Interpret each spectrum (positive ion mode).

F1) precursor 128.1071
{"mz": [55.055, 58.029, 69.070, 70.065, 82.065, 83.086, 86.060, 100.076, 110.060, 110.097, 111.044, 113.964, 117.980, 128.107], "int": [0.115, 0.097, 0.042, 0.143, 0.187, 0.385, 0.069, 0.112, 0.057, 0.036, 0.065, 0.054, 0.037, 1.000], "ion": ["C4H7+", "C2H4NO+", "C5H9+", "C4H8N+", "C5H8N+", "C6H11+", "C4H8NO+", "C5H10NO+", "", "C7H12N+", "", "", "", "precursor"]}
Assignment: Ion formula C7H14NO+; adduct and structure open. tR 167 s.
Ranked candidates for C7H13NO [M+H]+: N-Cyclohexylformamide, O=CNC1CCCCC1 (0.21); none of these (0.79)

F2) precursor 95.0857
{"mz": [53.039, 55.055, 65.039, 67.054, 93.070, 95.086], "int": [0.071, 0.200, 0.041, 0.757, 0.112, 1.000], "ion": ["C4H5+", "C4H7+", "C5H5+", "C5H7+", "", "precursor"]}
Assignment: Ion formula C7H11+; adduct and structure open. tR 174 s.

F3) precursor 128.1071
{"mz": [55.055, 56.050, 58.029, 70.040, 70.065, 72.044, 82.065, 83.086, 86.060, 100.076, 110.060, 110.097, 111.081, 128.107], "int": [0.104, 0.045, 0.092, 0.028, 0.030, 0.043, 0.264, 0.270, 0.076, 0.079, 0.045, 0.029, 0.036, 1.000], "ion": ["C4H7+", "C3H6N+", "C2H4NO+", "", "C4H8N+", "C3H6NO+", "C5H8N+", "C6H11+", "C4H8NO+", "C5H10NO+", "", "C7H12N+", "C7H11O+", "precursor"]}
Assignment: Ion formula C7H14NO+; adduct and structure open. tR 145 s.

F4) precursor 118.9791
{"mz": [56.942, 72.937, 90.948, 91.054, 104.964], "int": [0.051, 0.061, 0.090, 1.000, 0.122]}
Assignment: Unassigned. tR 145 s.

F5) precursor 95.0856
{"mz": [53.039, 55.055, 65.039, 67.054, 93.070, 95.086], "int": [0.052, 0.177, 0.048, 0.731, 0.117, 1.000], "ion": ["C4H5+", "C4H7+", "C5H5+", "C5H7+", "", "precursor"]}
Assignment: Ion formula C7H11+; adduct and structure open. tR 161 s.

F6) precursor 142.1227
{"mz": [55.054, 57.045, 58.065, 60.045, 69.070, 83.086, 84.081, 96.044, 97.065, 97.102, 100.076, 101.017, 113.964, 142.123], "int": [0.044, 0.023, 0.058, 0.067, 0.024, 0.059, 0.063, 0.040, 0.029, 0.047, 0.038, 0.023, 0.045, 1.000], "ion": ["C4H7+", "", "C3H8N+", "C2H6NO+", "C5H9+", "C6H11+", "C5H10N+", "", "C6H9O+", "C7H13+", "C5H10NO+", "", "", "precursor"]}
Assignment: Ion formula C8H16NO+; adduct and structure open. tR 166 s.

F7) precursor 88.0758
{"mz": [56.050, 58.065, 60.045, 60.081, 70.065, 71.049, 72.998, 88.076], "int": [0.039, 0.022, 0.014, 0.051, 0.294, 0.015, 0.049, 1.000], "ion": ["C3H6N+", "C3H8N+", "C2H6NO+", "C3H10N+", "C4H8N+", "C4H7O+", "", "precursor"]}
Assignment: Ion formula C4H10NO+; adduct and structure open. tR 165 s.

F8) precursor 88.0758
{"mz": [56.050, 58.065, 59.049, 60.081, 70.065, 71.060, 72.998, 88.076], "int": [0.037, 0.042, 0.016, 0.049, 0.346, 0.023, 0.051, 1.000], "ion": ["C3H6N+", "C3H8N+", "C3H7O+", "C3H10N+", "C4H8N+", "", "", "precursor"]}
Assignment: Ion formula C4H10NO+; adduct and structure open. tR 154 s.

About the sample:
Mass spectrometer: Q Exactive HF
Preparation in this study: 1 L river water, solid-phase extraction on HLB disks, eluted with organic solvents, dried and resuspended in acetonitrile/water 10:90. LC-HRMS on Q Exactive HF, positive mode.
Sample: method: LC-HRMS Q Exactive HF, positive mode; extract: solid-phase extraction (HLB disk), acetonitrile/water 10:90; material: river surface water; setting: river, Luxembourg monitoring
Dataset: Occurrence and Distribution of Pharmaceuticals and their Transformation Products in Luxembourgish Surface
